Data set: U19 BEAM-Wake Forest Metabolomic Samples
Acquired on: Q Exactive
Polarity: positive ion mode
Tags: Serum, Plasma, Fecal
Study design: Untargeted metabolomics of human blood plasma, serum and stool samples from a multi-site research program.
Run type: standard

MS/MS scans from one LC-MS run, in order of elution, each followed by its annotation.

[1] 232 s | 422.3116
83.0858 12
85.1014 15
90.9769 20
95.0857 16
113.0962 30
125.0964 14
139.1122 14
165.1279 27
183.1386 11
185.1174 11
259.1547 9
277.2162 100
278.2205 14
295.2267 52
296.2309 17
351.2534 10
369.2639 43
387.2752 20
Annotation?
Ion C21H44NO7+, likely [M+NH4]+ of C21H40O7; structure open.
Assigned peaks: 387.2752 C21H39O6+ (loss of H2O + NH3); 369.2639 C21H37O5+ (loss of 2 H2O + NH3); 351.2534 C21H35O4+ (loss of H9NO3); 295.2267 C18H31O3+; 277.2162 C18H29O2+; 185.1174 C10H17O3+; 183.1386 C11H19O2+; 165.1279 C11H17O+; 139.1122 C9H15O+; 125.0964 C8H13O+; 113.0962 C7H13O+; 95.0857 C7H11+; 85.1014 C6H13+; 83.0858 C6H11+

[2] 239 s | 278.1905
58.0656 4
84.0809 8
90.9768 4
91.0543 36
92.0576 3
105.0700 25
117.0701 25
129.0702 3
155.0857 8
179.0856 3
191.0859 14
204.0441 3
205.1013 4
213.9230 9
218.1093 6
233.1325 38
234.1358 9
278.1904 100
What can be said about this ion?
Composition C20H24N+; not identified further.
Assigned peaks: 278.1904 precursor; 233.1325 C18H17+ (loss of C2H7N); 218.1093 C17H14+•; 205.1013 C16H13+ (loss of C4H11N); 191.0859 C15H11+ (loss of C5H13N); 179.0856 C14H11+ (loss of C6H13N); 155.0857 C12H11+; 129.0702 C10H9+; 117.0701 C9H9+; 105.0700 C8H9+; 91.0543 C7H7+; 84.0809 C5H10N+; 58.0656 C3H8N+

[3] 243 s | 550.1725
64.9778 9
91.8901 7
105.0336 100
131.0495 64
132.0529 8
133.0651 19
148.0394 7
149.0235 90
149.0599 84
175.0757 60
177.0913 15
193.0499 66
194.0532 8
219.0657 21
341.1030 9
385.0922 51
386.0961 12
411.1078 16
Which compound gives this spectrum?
Not annotated.
